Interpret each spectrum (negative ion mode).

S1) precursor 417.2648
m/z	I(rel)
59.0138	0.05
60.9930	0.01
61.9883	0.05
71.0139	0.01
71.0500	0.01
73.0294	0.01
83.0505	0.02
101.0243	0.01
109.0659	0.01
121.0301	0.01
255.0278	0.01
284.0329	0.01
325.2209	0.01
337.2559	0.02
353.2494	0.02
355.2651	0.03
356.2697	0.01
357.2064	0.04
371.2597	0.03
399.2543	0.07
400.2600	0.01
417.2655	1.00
The ion is C25H37O5-. Energy setting: 27.5.
Peak assignments: 59.0138 C2H3O2-; 60.9930 CHO3-; 71.0139 C3H3O2-; 71.0500 C4H7O-; 73.0294 C3H5O2-; 83.0505 C5H7O-; 101.0243 C4H5O3-; 109.0659 C7H9O-; 121.0301 C7H5O2-; 353.2494 C24H33O2-; 355.2651 C24H35O2-; 357.2064 C22H29O4-; 371.2597 C24H35O3-; 399.2543 C25H35O4-; 417.2655 precursor

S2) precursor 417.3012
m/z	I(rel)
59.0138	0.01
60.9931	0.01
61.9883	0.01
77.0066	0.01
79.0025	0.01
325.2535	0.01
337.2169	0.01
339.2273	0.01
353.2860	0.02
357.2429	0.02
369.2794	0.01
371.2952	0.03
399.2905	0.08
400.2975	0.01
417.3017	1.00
The ion is C26H41O4-. Energy setting: 27.5.
Peak assignments: 59.0138 C2H3O2-; 60.9931 CHO3-; 325.2535 C23H33O-; 337.2169 C23H29O2-; 353.2860 C25H37O-; 357.2429 C23H33O3-; 369.2794 C25H37O2-; 371.2952 C25H39O2-; 399.2905 C26H39O3-; 400.2975 C26H40O3-•; 417.3017 precursor

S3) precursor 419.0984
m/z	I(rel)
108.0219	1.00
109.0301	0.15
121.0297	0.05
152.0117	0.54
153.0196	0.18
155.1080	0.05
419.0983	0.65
Likely formula C20H20O10 ([M-H]-, ion C20H19O10-). Class: Organooxygen compounds. Energy setting: 27.5.
Structure candidates for C20H20O10 [M-H]-, most likely first: O=C(OCC1OC(Oc2ccc(O)c(C(=O)O)c2)C(O)C(O)C1O)c1ccccc1 0.47; something else 0.53
Peak assignments: 108.0219 C6H4O2-•; 109.0301 C6H5O2-; 121.0297 C7H5O2-; 152.0117 C7H4O4-•; 153.0196 C7H5O4-; 419.0983 precursor

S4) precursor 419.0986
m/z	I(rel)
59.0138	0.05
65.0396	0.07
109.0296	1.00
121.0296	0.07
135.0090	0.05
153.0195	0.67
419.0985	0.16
Likely formula C20H20O10 ([M-H]-, ion C20H19O10-). Energy setting: 27.5.
Peak assignments: 59.0138 C2H3O2-; 65.0396 C5H5-; 109.0296 C6H5O2-; 121.0296 C7H5O2-; 153.0195 C7H5O4-; 419.0985 precursor

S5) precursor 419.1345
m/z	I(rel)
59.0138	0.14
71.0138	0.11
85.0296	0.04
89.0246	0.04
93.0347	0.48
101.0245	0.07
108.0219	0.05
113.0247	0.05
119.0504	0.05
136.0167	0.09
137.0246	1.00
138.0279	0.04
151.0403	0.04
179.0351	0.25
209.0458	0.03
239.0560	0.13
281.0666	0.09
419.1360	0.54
Likely formula C21H24O9 ([M-H]-, ion C21H23O9-). Class: Organooxygen compounds. Energy setting: 27.5.
Structure candidates for C21H24O9 [M-H]-, most likely first: O=C(OCC1OC(OCCc2ccc(O)cc2)C(O)C(O)C1O)c1ccc(O)cc1 (in silico) 0.20; O=C(OC1C(OCCc2ccc(O)cc2)OC(CO)C(O)C1O)c1ccc(O)cc1 0.04; something else 0.76
Peak assignments: 59.0138 C2H3O2-; 71.0138 C3H3O2-; 89.0246 C3H5O3-; 93.0347 C6H5O-; 101.0245 C4H5O3-; 113.0247 C5H5O3-; 119.0504 C8H7O-; 137.0246 C7H5O3-; 179.0351 C9H7O4-; 239.0560 C11H11O6-; 281.0666 C13H13O7-; 419.1360 precursor
